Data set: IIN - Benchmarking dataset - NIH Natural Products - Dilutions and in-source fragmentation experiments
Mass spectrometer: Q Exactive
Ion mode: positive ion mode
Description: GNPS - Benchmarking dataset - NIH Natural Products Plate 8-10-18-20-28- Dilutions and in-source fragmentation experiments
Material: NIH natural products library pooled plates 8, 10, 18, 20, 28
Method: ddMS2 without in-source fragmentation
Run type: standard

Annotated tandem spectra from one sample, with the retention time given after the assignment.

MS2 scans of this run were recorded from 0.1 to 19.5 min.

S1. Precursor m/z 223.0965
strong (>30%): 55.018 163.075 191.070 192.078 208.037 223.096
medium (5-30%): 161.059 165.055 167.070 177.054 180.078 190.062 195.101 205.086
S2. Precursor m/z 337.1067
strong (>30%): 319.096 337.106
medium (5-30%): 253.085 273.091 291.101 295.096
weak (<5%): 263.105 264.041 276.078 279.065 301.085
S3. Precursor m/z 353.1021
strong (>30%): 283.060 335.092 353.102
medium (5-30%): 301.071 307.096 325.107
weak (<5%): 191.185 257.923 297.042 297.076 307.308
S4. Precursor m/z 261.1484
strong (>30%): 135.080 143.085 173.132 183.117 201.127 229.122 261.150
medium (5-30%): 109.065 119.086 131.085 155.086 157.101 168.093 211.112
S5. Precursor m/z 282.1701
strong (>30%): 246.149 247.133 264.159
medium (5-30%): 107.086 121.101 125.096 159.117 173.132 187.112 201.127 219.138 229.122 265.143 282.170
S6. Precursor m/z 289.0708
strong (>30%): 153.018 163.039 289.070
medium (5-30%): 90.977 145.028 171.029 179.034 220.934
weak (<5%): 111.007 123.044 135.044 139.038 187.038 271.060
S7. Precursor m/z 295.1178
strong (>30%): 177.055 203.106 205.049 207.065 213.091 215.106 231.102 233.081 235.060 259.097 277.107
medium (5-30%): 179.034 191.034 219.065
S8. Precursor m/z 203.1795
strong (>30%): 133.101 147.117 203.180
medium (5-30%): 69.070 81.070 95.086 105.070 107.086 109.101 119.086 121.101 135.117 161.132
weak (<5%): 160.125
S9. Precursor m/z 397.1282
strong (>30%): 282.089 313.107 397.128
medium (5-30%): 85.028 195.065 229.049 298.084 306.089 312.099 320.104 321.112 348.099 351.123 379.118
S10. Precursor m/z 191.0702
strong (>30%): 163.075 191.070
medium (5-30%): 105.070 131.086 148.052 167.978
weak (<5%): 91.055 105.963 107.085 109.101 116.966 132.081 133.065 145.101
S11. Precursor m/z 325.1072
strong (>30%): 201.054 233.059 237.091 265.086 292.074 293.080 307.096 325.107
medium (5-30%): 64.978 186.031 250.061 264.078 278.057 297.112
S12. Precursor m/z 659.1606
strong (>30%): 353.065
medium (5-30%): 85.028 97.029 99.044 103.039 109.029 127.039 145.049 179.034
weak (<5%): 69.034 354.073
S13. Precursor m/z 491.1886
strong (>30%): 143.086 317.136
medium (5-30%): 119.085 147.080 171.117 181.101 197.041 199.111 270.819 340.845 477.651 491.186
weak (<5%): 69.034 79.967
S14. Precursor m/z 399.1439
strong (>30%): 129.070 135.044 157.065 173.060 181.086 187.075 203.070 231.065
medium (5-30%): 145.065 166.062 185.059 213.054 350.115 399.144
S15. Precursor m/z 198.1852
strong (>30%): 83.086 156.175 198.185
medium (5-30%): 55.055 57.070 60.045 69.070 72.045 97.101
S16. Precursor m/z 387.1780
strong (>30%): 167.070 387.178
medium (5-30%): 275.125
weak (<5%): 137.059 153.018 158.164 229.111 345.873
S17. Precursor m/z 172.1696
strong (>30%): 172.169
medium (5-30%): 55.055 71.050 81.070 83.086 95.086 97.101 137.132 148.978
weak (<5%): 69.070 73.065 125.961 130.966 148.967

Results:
S1 (223.0965): [M+H]+, C12H14O4, COc1cc(C=CC=O)cc(OC)c1OC, 3,4,5-trimethoxycinnamic aldehyde [level 2]. Belongs to Cinnamaldehydes. Retention time: 4.2 min.
Peaks: 55.018: C3H3O+ loss of C9H12O3; 161.059: C10H9O2+ loss of C2H6O2; 163.075: C10H11O2+ loss of C2H4O2; 165.055: C9H9O3+ loss of C3H6O; 167.070: C9H11O3+ loss of C3H4O; 177.054: C10H9O3+ feruloyl acylium; 180.078: C10H12O3+•; 190.062: C11H10O3+•; 191.070: C11H11O3+ loss of CH4O; 192.078: C11H12O3+•; 195.101: C11H15O3+ loss of CO; 205.086: C12H13O3+ loss of H2O; 223.096: C12H15O4+ (precursor)
S2 (337.1067): C20H16O5, seen as [M+H]+. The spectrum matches 3-hydroxy-8-methoxy-3-methyl-2,4-dihydrobenzo[a]anthracene-1,7,12-trione, COc1cccc2c1C(=O)c1ccc3c(c1C2=O)C(=O)CC(C)(O)C3 (MSI level 2). Class: Angucyclines. Retention time: 3.4 min.
Peaks: 253.085: C16H13O3+ loss of C4H4O2; 273.091: C19H13O2+ loss of CH2O2 + H2O; 279.065: C17H11O4+ loss of C3H6O; 291.101: C19H15O3+ loss of CH2O2; 295.096: C18H15O4+ loss of C2H2O; 319.096: C20H15O4+ loss of H2O; 337.106: C20H17O5+ (precursor)
S3 (353.1021): Ion formula C20H17O6+; adduct and structure open. Retention time: 4.3 min.
Peaks: 283.060: C16H11O5+ loss of C4H6O; 297.076: C17H13O5+ loss of C3H4O; 301.071: C16H13O6+ loss of C4H4; 307.096: C19H15O4+ loss of CH2O2; 325.107: C19H17O5+ loss of CO; 335.092: C20H15O5+ loss of H2O; 353.102: C20H17O6+ (precursor)
S4 (261.1484): Ion formula C16H21O3+; adduct and structure open. Retention time: 4.2 min.
Peaks: 109.065: C7H9O+ loss of C9H12O2; 119.086: C9H11+ loss of C7H10O3; 131.085: C10H11+ loss of C6H10O3; 135.080: C9H11O+ loss of C7H10O2; 143.085: C11H11+ loss of C5H10O3; 155.086: C12H11+ loss of C4H10O3; 157.101: C12H13+ loss of C4H8O3; 168.093: C13H12+•; 173.132: C13H17+ loss of C3H4O3; 183.117: C14H15+ loss of C2H6O3; 201.127: C14H17O+ loss of C2H4O2; 211.112: C15H15O+ loss of CH6O2; 229.122: C15H17O2+ loss of CH4O; 261.150: C16H21O3+ (precursor)
S5 (282.1701): C15H23NO4, seen as [M+H]+. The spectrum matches Cycloheximide, CC1CC(C)C(=O)C(C(O)CC2CC(=O)NC(=O)C2)C1 (MSI level 2). Regioisomers cannot be ruled out by MS2. Retention time: 3.4 min.
Peaks: 107.086: C8H11+ loss of C7H13NO4; 121.101: C9H13+ loss of C6H11NO4; 125.096: C8H13O+ loss of C7H11NO3; 159.117: C12H15+ loss of C3H9NO4; 173.132: C13H17+ loss of C2H7NO4; 187.112: C13H15O+ loss of C2H9NO3; 201.127: C14H17O+ loss of CH7NO3; 219.138: C14H19O2+ loss of CH5NO2; 229.122: C15H17O2+ loss of 2 H2O + NH3; 246.149: C15H20NO2+ loss of 2 H2O; 247.133: C15H19O3+ loss of H2O + NH3; 264.159: C15H22NO3+ loss of H2O; 265.143: C15H21O4+ loss of NH3; 282.170: C15H24NO4+ (precursor)
S6 (289.0708): [M+H]+, C15H12O6, O=C1CC(c2ccc(O)c(O)c2)Oc2cc(O)cc(O)c21, Eriodictyol [level 2] The isomer O=C1c2cc(O)cc(O)c2OCC1c1ccc(O)c(O)c1 fits about as well. Retention time: 3.4 min.
Peaks: 111.007: C5H3O3+ loss of C10H10O3; 123.044: C7H7O2+ loss of C8H6O4; 135.044: C8H7O2+ loss of C7H6O4; 139.038: C7H7O3+ loss of C8H6O3; 145.028: C9H5O2+ loss of C6H8O4; 153.018: C7H5O4+ loss of C8H8O2; 163.039: C9H7O3+ loss of C6H6O3; 171.029: C7H7O5+ loss of C8H6O; 179.034: C9H7O4+ loss of C6H6O2; 187.038: C11H7O3+ loss of C4H6O3; 271.060: C15H11O5+ loss of H2O; 289.070: C15H13O6+ (precursor)
S7 (295.1178): Neutral formula C15H18O6 ([M+H]+); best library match 3-(2,4-dihydroxypentyl)-8-hydroxy-6-methoxyisochromen-1-one, SMILES COc1cc(O)c2c(=O)oc(CC(O)CC(C)O)cc2c1. Retention time: 4.1 min.
Peaks: 177.055: C10H9O3+ loss of C5H10O3; 179.034: C9H7O4+ loss of C6H12O2; 191.034: C10H7O4+ loss of C5H12O2; 203.106: C13H15O2+ loss of C2H4O4; 205.049: C11H9O4+ loss of C4H10O2; 207.065: C11H11O4+ loss of C4H8O2; 213.091: C14H13O2+ loss of CH6O4; 215.106: C14H15O2+ loss of CH4O4; 219.065: C12H11O4+ loss of C3H8O2; 231.102: C14H15O3+ loss of CH2O2 + H2O; 233.081: C13H13O4+ loss of C2H6O2; 235.060: C12H11O5+ loss of C3H8O; 259.097: C15H15O4+ loss of 2 H2O; 277.107: C15H17O5+ loss of H2O
S8 (203.1795): Ion formula C15H23+; adduct and structure open. Retention time: 4.0 min.
Peaks: 69.070: C5H9+ loss of C10H14; 81.070: C6H9+ loss of C9H14; 95.086: C7H11+ loss of C8H12; 105.070: C8H9+ loss of C7H14; 107.086: C8H11+ loss of C7H12; 109.101: C8H13+ loss of C7H10; 119.086: C9H11+ loss of C6H12; 121.101: C9H13+ loss of C6H10; 133.101: C10H13+ loss of C5H10; 135.117: C10H15+ loss of C5H8; 147.117: C11H15+ loss of C4H8; 160.125: C12H16+•; 161.132: C12H17+ loss of C3H6; 203.180: C15H23+ (precursor)
S9 (397.1282): Neutral formula C22H22O8 ([M+H-H2O]+); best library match Podophyllotoxin, SMILES COc1cc(C2c3cc4c(cc3C(O)C3COC(=O)C23)OCO4)cc(OC)c1OC. Retention time: 3.7 min.
Peaks: 85.028: C4H5O2+; 195.065: C10H11O4+; 229.049: C13H9O4+ loss of C9H12O3; 282.089: C17H14O4+•; 298.084: C17H14O5+•; 306.089: C19H14O4+•; 312.099: C18H16O5+•; 313.107: C18H17O5+ loss of C4H4O2; 320.104: C20H16O4+•; 321.112: C20H17O4+ loss of C2H4O3; 348.099: C21H16O5+•; 351.123: C21H19O5+ loss of CH2O2; 379.118: C22H19O6+ loss of H2O; 397.128: C22H21O7+ (precursor)
S10 (191.0702): Ion formula C11H11O3+; adduct and structure open. Class: Cinnamic acids and derivatives. May be an in-source fragment. Retention time: 4.2 min.
Peaks: 91.055: C7H7+ loss of C4H4O3; 105.070: C8H9+ loss of C3H2O3; 107.085: C8H11+ loss of C3O3; 133.065: C9H9O+ loss of C2H2O2; 148.052: C9H8O2+•; 163.075: C10H11O2+ loss of CO; 191.070: C11H11O3+ (precursor)
S11 (325.1072): Ion formula C19H17O5+; adduct and structure open. Retention time: 3.4 min.
Peaks: 186.031: C11H6O3+•; 201.054: C12H9O3+ loss of C7H8O2; 233.059: C16H9O2+ loss of C3H8O3; 237.091: C16H13O2+ loss of C3H4O3; 250.061: C16H10O3+•; 264.078: C17H12O3+•; 265.086: C17H13O3+ loss of C2H4O2; 278.057: C17H10O4+•; 292.074: C18H12O4+•; 293.080: C18H13O4+ loss of CH4O; 297.112: C18H17O4+ loss of CO; 307.096: C19H15O4+ loss of H2O; 325.107: C19H17O5+ (precursor)
S12 (659.1606): [M+H]+ of Rutarensin (C31H30O16); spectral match. c1c(Oc2cc3cc(OC)c(OC4OC(COC(=O)CC(C)(O)CC(=O)O)C(O)C(O)C4O)cc3oc2=O)ccc2ccc(=O)oc12 Stereochemistry is not determined. Retention time: 3.7 min.
Peaks: 85.028: C4H5O2+; 97.029: C5H5O2+; 99.044: C5H7O2+; 103.039: C4H7O3+; 109.029: C6H5O2+; 127.039: C6H7O3+; 145.049: C6H9O4+; 179.034: C9H7O4+; 353.065: C19H13O7+
S13 (491.1886): C23H32NaO10+; most likely C23H32O10 as [M+Na]+. No structure assigned. Class: Prenol lipids. Retention time: 3.4 min.
Ranked candidates for C23H32O10 [M+Na]+: C=C(C(=O)OC1CC2(C)C(O)CCC(C=O)C2C(O)C1C(=C)C(=O)OC)C(O)COC(C)=O, p=0.17; C=CC1(C)CC(OC(=O)C(=C)C(O)COC(C)=O)C(C(=C)C(=O)OC)C(O)C1C1(CO)CO1 (in silico), p=0.05; none of these, p=0.78
Peaks: 69.034: C4H5O+; 119.085: C9H11+; 143.086: C11H11+; 147.080: C10H11O+; 171.117: C13H15+; 181.101: C14H13+; 197.041: C7H10NaO5+; 199.111: C14H15O+; 317.136: C16H22NaO5+ loss of C7H10O5; 491.186: C23H32NaO10+ (precursor)
S14 (399.1439): C22H23O7+; most likely C22H22O7 as [M+H]+. No structure assigned. Retention time: 3.9 min.
Peaks: 129.070: C10H9+; 135.044: C8H7O2+; 145.065: C10H9O+; 157.065: C11H9O+; 166.062: C9H10O3+•; 173.060: C11H9O2+; 181.086: C10H13O3+; 185.059: C12H9O2+; 187.075: C12H11O2+; 203.070: C12H11O3+ loss of C10H12O4; 213.054: C13H9O3+ loss of C9H14O4; 231.065: C13H11O4+ loss of C9H12O3; 350.115: C21H18O5+•; 399.144: C22H23O7+ (precursor)
S15 (198.1852): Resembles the [M+H-H2O]+ spectrum of N-(10-hydroxy-10-methylundecyl)acetamide (CC(=O)NCCCCCCCCCC(C)(C)O, m/z 226.2165); the precursor differs by -C2H4. That gives C12H24NO+. Treat the relationship as a lead only. Retention time: 3.5 min.
Peaks: 55.055: C4H7+ loss of C8H17NO; 57.070: C4H9+ loss of C8H15NO; 60.045: C2H6NO+ loss of C10H18; 69.070: C5H9+ loss of C7H15NO; 72.045: C3H6NO+ loss of C9H18; 83.086: C6H11+ loss of C6H13NO; 97.101: C7H13+ loss of C5H11NO; 156.175: C10H22N+ loss of C2H2O; 198.185: C12H24NO+ (precursor)
S16 (387.1780): C20H28NaO6+; most likely C20H28O6 as [M+Na]+. No structure assigned. Retention time: 3.8 min.
Peaks: 137.059: C8H9O2+; 153.018: C7H5O4+; 167.070: C9H11O3+; 275.125: C14H20NaO4+ loss of C6H8O2; 387.178: C20H28NaO6+ (precursor)
S17 (172.1696): Ion formula C10H22NO+; adduct and structure open. Retention time: 3.6 min.
Peaks: 55.055: C4H7+ loss of C6H15NO; 69.070: C5H9+ loss of C5H13NO; 71.050: C4H7O+ loss of C6H15N; 73.065: C4H9O+ loss of C6H13N; 81.070: C6H9+ loss of C4H13NO; 83.086: C6H11+ loss of C4H11NO; 95.086: C7H11+ loss of C3H11NO; 97.101: C7H13+ loss of C3H9NO; 137.132: C10H17+ loss of H2O + NH3; 172.169: C10H22NO+ (precursor)
